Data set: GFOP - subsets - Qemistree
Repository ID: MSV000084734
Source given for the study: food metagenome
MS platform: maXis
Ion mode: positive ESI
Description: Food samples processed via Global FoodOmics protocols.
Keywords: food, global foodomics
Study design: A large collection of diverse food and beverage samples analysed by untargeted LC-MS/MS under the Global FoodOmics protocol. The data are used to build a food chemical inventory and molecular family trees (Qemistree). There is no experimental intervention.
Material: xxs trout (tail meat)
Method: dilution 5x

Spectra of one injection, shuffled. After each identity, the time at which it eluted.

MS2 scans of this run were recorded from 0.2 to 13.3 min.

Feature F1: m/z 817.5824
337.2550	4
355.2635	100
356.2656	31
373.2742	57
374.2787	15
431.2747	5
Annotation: The ion is C48H81O10+. Class: Steroids and steroid derivatives. Estimated probability 1.00. Observed at 5.8 min.
Structure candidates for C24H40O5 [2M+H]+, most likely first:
  cholic acid, CC(CCC(=O)O)C1CCC2C3C(O)CC4CC(O)CCC4(C)C3CC(O)C12C: 0.30
  none of these: 0.70
Assigned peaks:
  355.2635: C24H35O2+
  373.2742: C24H37O3+
  431.2747: C33H35+

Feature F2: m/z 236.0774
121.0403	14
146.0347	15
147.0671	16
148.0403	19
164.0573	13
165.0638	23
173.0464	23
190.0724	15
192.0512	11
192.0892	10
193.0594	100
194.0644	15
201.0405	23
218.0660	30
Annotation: C9H10N5O3+; most likely C9H9N5O3 as [M+H]+. No structure assigned. Class: Pteridines and derivatives. Estimated probability 0.99. Observed at 0.6 min.
Structure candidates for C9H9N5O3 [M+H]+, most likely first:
  2-amino-6-(1-hydroxy-2-oxopropyl)-3H-pteridin-4-one, CC(=O)C(O)c1cnc2nc(N)[nH]c(=O)c2n1: 0.29
  none of these: 0.71
Assigned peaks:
  121.0403: C6H5N2O+
  146.0347: C7H4N3O+ loss of C2H6N2O2
  147.0671: C7H7N4+ loss of C2H3NO3
  164.0573: C6H6N5O+ loss of C3H4O2
  165.0638: C6H7N5O+•
  173.0464: C8H5N4O+ loss of CH5NO2
  190.0724: C8H8N5O+ loss of CH2O2
  192.0512: C7H6N5O2+ loss of C2H4O
  192.0892: C8H10N5O+ loss of CO2
  193.0594: C7H7N5O2+•
  201.0405: C9H5N4O2+ loss of H2O + NH3

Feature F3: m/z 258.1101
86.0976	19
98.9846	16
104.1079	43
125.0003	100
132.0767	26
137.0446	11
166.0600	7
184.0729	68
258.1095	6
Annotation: The ion is C8H21NO6P+. Class: Glycerophospholipids. Estimated probability 1.00. Observed at 0.3 min.
Assigned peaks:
  98.9846: H4O4P+
  104.1079: C5H14NO+
  125.0003: C2H6O4P+
  258.1095: C8H21NO6P+ (precursor)

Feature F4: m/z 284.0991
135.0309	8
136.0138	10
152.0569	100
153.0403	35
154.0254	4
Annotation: C10H14N5O5+; most likely C10H13N5O5 as [M+H]+. No structure assigned. Class: Purine nucleosides. Estimated probability 0.98. Observed at 0.4 min.
Structure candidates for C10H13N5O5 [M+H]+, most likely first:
  Guanosine, Nc1nc2c(ncn2C2OC(CO)C(O)C2O)c(=O)[nH]1: 0.42
  none of these: 0.58
Assigned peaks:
  135.0309: C5H3N4O+
  152.0569: C5H6N5O+
  153.0403: C5H5N4O2+
  154.0254: C5H4N3O3+

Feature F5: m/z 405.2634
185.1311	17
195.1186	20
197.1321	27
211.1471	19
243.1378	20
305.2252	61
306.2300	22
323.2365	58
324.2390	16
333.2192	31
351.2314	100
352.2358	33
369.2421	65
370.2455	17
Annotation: Level 2: 3a-7,12-diketo-cholanic-acid | C24H36O5 | [M+H]+ | C1C(O)CCC2(C)C1CC(=O)C1C2CC(=O)C2(C)C(C(C)CCC(=O)O)CCC12. Observed at 5.2 min.
Assigned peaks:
  197.1321: C15H17+
  243.1378: C16H19O2+
  323.2365: C23H31O+ loss of CH6O4
  351.2314: C24H31O2+ loss of 3 H2O
  369.2421: C24H33O3+ loss of 2 H2O

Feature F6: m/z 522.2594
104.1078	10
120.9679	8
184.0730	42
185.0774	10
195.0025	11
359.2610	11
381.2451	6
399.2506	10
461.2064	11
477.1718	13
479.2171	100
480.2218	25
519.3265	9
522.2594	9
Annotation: The ion is C25H42NNaO7P+. Class: Glycerophospholipids. Estimated probability 0.95. Observed at 6.5 min.
Assigned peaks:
  104.1078: C5H14NO+
  120.9679: C2H2O4P+
  195.0025: C3H9NaO6P+
  461.2064: C23H35NaO6P+ loss of C2H7NO
  479.2171: C23H37NaO7P+ loss of C2H5N
  522.2594: C25H42NNaO7P+ (precursor)

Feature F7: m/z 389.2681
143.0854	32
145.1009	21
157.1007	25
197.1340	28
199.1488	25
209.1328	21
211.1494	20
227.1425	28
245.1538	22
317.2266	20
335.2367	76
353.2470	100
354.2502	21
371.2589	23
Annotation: The ion is C24H37O4+. Estimated probability 1.00. Observed at 5.4 min.
Assigned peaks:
  143.0854: C11H11+
  145.1009: C11H13+
  157.1007: C12H13+
  199.1488: C15H19+
  209.1328: C16H17+
  211.1494: C16H19+
  227.1425: C16H19O+
  245.1538: C16H21O2+
  317.2266: C24H29+ loss of H8O4
  335.2367: C24H31O+ loss of 3 H2O
  353.2470: C24H33O2+ loss of 2 H2O
  371.2589: C24H35O3+ loss of H2O

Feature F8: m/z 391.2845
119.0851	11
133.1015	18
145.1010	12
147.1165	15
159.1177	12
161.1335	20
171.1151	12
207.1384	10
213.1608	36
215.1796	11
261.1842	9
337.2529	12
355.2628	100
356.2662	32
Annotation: C24H40O5, seen as [M+H-H2O]+. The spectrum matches cholic acid, CC(CCC(=O)O)C1CCC2C3C(O)CC4CC(O)CCC4(C)C3CC(O)C12C (MSI level 2). Could also be 1beta,3alpha,7alpha-Trihydroxy-5beta-cholan-24-oic Acid (CC(CCC(=O)O)C1CCC2C3C(O)CC4CC(O)CC(O)C4(C)C3CCC12C). Compound class: Steroids and steroid derivatives. Observed at 5.7 min.
Assigned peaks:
  119.0851: C9H11+
  133.1015: C10H13+
  145.1010: C11H13+
  147.1165: C11H15+
  159.1177: C12H15+
  161.1335: C12H17+
  207.1384: C13H19O2+
  215.1796: C16H23+
  337.2529: C24H33O+ loss of 3 H2O
  355.2628: C24H35O2+ loss of 2 H2O
